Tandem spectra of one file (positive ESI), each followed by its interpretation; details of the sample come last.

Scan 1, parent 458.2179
	86.060; 2
	87.044; 5 "C4H7O2+"
	104.071; 11 "C4H10NO2+"
	107.049; 1
	121.065; 3
	141.019; 4
	165.019; 100 "C8H5O4+"
	179.035; 2
	183.029; 79 "C8H7O5+"
	191.034; 5 "C10H7O4+"
	235.097; 42 "C13H15O4+"
	243.065; 1
	285.076; 87 "C16H13O5+"
	355.155; 41 "C21H23O5+"
ID: Ion formula probably C25H32NO7+. Estimated probability 0.60. Observed at 9.0 min.

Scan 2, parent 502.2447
	119.049; 5 "C8H7O+"
	121.065; 4 "C8H9O+"
	141.018; 4
	147.044; 67 "C9H7O2+"
	153.019; 3
	165.019; 62 "C8H5O4+"
	167.034; 4
	179.034; 5 "C9H7O4+"
	183.029; 100 "C8H7O5+"
	191.034; 11 "C10H7O4+"
	197.044; 4 "C9H9O5+"
	219.030; 4 "C11H7O5+"
	261.112; 4
	271.096; 5 "C16H15O4+"
	285.076; 55 "C16H13O5+"
	289.107; 43 "C16H17O5+"
	290.111; 3
	321.134; 61 "C17H21O6+"
	391.155; 8 "C24H23O5+"
	409.165; 8 "C24H25O6+ (C3H11NO2 lost)"
	441.192; 20 "C25H29O7+ (C2H7NO lost)"
	447.348; 3
ID: Ion C27H36NO8+, likely [M+NH4]+ of C27H32O8; structure open. Estimated probability 0.92. Observed at 9.0 min.

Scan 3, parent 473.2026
	85.029; 15 "C4H5O2+"
	85.065; 14 "C5H9O+"
	95.086; 100 "C7H11+"
	105.018; 11 "C3H5O4+"
	107.086; 10 "C8H11+"
	113.060; 15 "C6H9O2+"
	119.086; 20 "C9H11+"
	121.101; 12 "C9H13+"
	123.081; 40 "C8H11O+"
	127.039; 11 "C6H7O3+"
	130.050; 12
	135.117; 22 "C10H15+"
	147.117; 10 "C11H15+"
	149.097; 47 "C10H13O+"
	161.133; 20 "C12H17+"
	165.128; 12 "C11H17O+"
	189.128; 25 "C13H17O+"
	207.066; 21 "C11H11O4+"
	207.139; 73 "C13H19O2+"
	327.123; 12 "C19H19O5+"
	429.212; 20 "C21H33O9+ (CO2 lost)"
	473.202; 39 "C22H33O11+ precursor"
ID: Ion C22H33O11+, likely [M+H]+ of C22H32O11; structure open. Estimated probability 0.88. Observed at 9.1 min.

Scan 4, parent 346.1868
	84.045; 13 "C4H6NO+"
	85.029; 4
	93.070; 3
	96.045; 20 "C5H6NO+"
	121.101; 8 "C9H13+"
	124.040; 7 "C6H6NO2+"
	131.086; 2
	139.112; 3
	142.050; 3
	149.096; 11 "C10H13O+"
	152.071; 3
	167.107; 4 "C10H15O2+"
	184.133; 3
	194.154; 5 "C12H20NO+"
	204.139; 10 "C13H18NO+"
	222.149; 10 "C13H20NO2+"
	232.134; 3
	250.144; 100 "C14H20NO3+ (C2H8O4 lost)"
	268.155; 35 "C14H22NO4+ (C2H6O3 lost)"
	300.181; 10 "C15H26NO5+ (CH2O2 lost)"
	328.176; 2
	346.187; 9 "C16H28NO7+ precursor"
ID: Ion C16H28NO7+, likely [M+H]+ of C16H27NO7; structure open. Class: Carboxylic acids and derivatives. Estimated probability 1.00. Observed at 8.9 min.

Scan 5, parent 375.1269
	85.065; 1
	117.070; 1
	145.065; 1 "C10H9O+"
	159.102; 1 "C8H15O3+"
	163.001; 2
	177.018; 1
	199.022; 3 "C6H8NaO6+"
	199.094; 18 "C8H16NaO4+"
	213.055; 1
	231.066; 1
	241.105; 2 "C10H18NaO5+"
	255.065; 13
	357.060; 1
	375.127; 100 "C14H24NaO10+ precursor"
ID: Ion C14H24NaO10+, likely [M+Na]+ of C14H24O10; structure open. Estimated probability 0.93. Observed at 8.9 min.

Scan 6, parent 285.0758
	79.018; 1
	81.034; 2
	81.070; 1
	95.086; 1
	107.049; 2
	121.065; 2
	121.101; 1
	137.024; 3
	141.018; 7 "C6H5O4+"
	165.019; 70 "C8H5O4+"
	179.035; 1
	183.029; 100 "C8H7O5+"
	191.034; 4
	285.076; 14 "C16H13O5+ precursor"
ID: The ion is C16H13O5+. Possibly formed in the source. Estimated probability 1.00. Observed at 9.0 min.

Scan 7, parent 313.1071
	83.049; 3
	95.049; 1
	123.044; 2
	135.081; 2
	145.028; 1
	147.044; 2
	151.039; 2
	165.019; 9 "C8H5O4+"
	169.050; 1
	177.055; 2
	178.058; 2
	183.029; 11 "C8H7O5+"
	193.050; 100 "C10H9O4+"
	211.061; 4
	249.029; 1
	267.039; 1
	271.096; 2
	313.106; 16 "C18H17O5+ precursor"
ID: Ion formula probably C18H17O5+. Estimated probability 0.72. Observed at 9.0 min.

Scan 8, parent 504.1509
	84.045; 5 "C4H6NO+"
	102.055; 2
	109.029; 2
	130.050; 4 "C5H8NO3+"
	147.044; 3
	148.061; 9 "C5H10NO4+"
	163.039; 5 "C9H7O3+"
	177.018; 5 "C9H5O4+"
	191.034; 100 "C10H7O4+"
	195.029; 12 "C9H7O5+"
	209.045; 4 "C10H9O5+"
	219.029; 26 "C11H7O5+"
	237.040; 74 "C11H9O6+"
	269.081; 2
	311.091; 13 "C18H15O5+"
	339.087; 4 "C19H15O6+"
	357.098; 19 "C19H17O7+"
	399.202; 1
ID: The ion is C24H26NO11+. Estimated probability 0.98. Observed at 8.9 min.

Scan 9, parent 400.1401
	81.070; 3
	91.054; 3
	119.049; 11 "C8H7O+"
	147.044; 100 "C9H7O2+"
	150.092; 6 "C9H12NO+"
	151.076; 4 "C9H11O2+"
	165.019; 15 "C8H5O4+"
	179.034; 7 "C9H7O4+"
	183.029; 13 "C8H7O5+"
	189.055; 5 "C11H9O3+"
	190.050; 4
	191.034; 14 "C10H7O4+"
	218.082; 10 "C12H12NO3+"
	219.066; 17 "C12H11O4+"
	233.081; 3
	234.077; 14 "C12H12NO4+"
	236.092; 22 "C12H14NO4+"
	237.076; 27 "C12H13O5+"
	280.082; 39 "C13H14NO6+"
	339.123; 6 "C20H19O5+ (CH3NO2 lost)"
	356.150; 6 "C20H22NO5+ (CO2 lost)"
	400.140; 30 "C21H22NO7+ precursor"
ID: Ion C21H22NO7+, likely [M+H]+ of C21H21NO7; structure open. Estimated probability 0.98. Observed at 8.9 min.

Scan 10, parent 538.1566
	121.029; 20 "C7H5O2+"
	147.044; 21 "C9H7O2+"
	153.019; 28 "C7H5O4+"
	165.019; 33 "C8H5O4+"
	177.019; 20 "C9H5O4+"
	177.055; 14 "C10H9O3+"
	183.029; 77 "C8H7O5+"
	191.034; 76 "C10H7O4+"
	195.029; 70 "C9H7O5+"
	218.022; 20 "C11H6O5+•"
	219.029; 100 "C11H7O5+"
	231.029; 62 "C12H7O5+"
	236.032; 16 "C11H8O6+•"
	237.040; 28 "C11H9O6+"
	249.040; 60 "C12H9O6+"
	285.076; 48 "C16H13O5+"
	297.076; 24 "C17H13O5+"
	311.040; 31 "C13H11O9+"
	338.079; 35 "C19H14O6+•"
	339.087; 43 "C19H15O6+"
	351.088; 26
	431.098; 32 "C21H19O10+"
ID: Ion formula probably C24H28NO13+. Estimated probability 0.78. Observed at 9.0 min.

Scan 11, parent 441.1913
	91.054; 3
	119.049; 5 "C8H7O+"
	141.018; 5 "C6H5O4+"
	147.044; 56 "C9H7O2+"
	153.018; 4 "C7H5O4+"
	161.097; 3
	165.019; 78 "C8H5O4+"
	167.034; 3
	179.034; 4 "C9H7O4+"
	183.029; 100 "C8H7O5+"
	191.034; 10 "C10H7O4+"
	197.045; 4
	219.030; 4 "C11H7O5+"
	261.112; 3
	271.096; 6 "C16H15O4+"
	273.076; 3
	285.076; 46 "C16H13O5+"
	289.107; 43 "C16H17O5+"
	321.134; 41 "C17H21O6+"
	391.155; 6 "C24H23O5+ (CH6O2 lost)"
	409.166; 3
	441.197; 3
ID: Ion C25H29O7+, likely [M+H]+ of C25H28O7; structure open. Estimated probability 0.91. Observed at 9.1 min.

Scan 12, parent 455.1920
	81.034; 17 "C5H5O+"
	83.049; 15 "C5H7O+"
	85.029; 24 "C4H5O2+"
	95.086; 70 "C7H11+"
	97.029; 15 "C5H5O2+"
	105.070; 19 "C8H9+"
	107.086; 18 "C8H11+"
	109.029; 33 "C6H5O2+"
	119.086; 30 "C9H11+"
	121.101; 18 "C9H13+"
	123.081; 28 "C8H11O+"
	127.039; 31 "C6H7O3+"
	133.102; 20 "C10H13+"
	147.117; 19 "C11H15+"
	149.096; 68 "C10H13O+"
	161.133; 23 "C12H17+"
	163.112; 24 "C11H15O+"
	174.104; 27 "C12H14O+•"
	189.128; 88 "C13H17O+"
	191.143; 63 "C13H19O+"
	207.138; 100 "C13H19O2+"
	455.187; 49 "C22H31O10+ precursor"
ID: The ion is C22H31O10+. Estimated probability 0.98. Observed at 9.1 min.

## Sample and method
Source: Solanum lycopersicum
Instrument: Q Exactive
Extract: methanol-water (1:1)
Method: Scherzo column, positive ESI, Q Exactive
Material: Core
Study: Tomato Endophyte Positive Mode
Tags: Tomato, Endophyte
Accession: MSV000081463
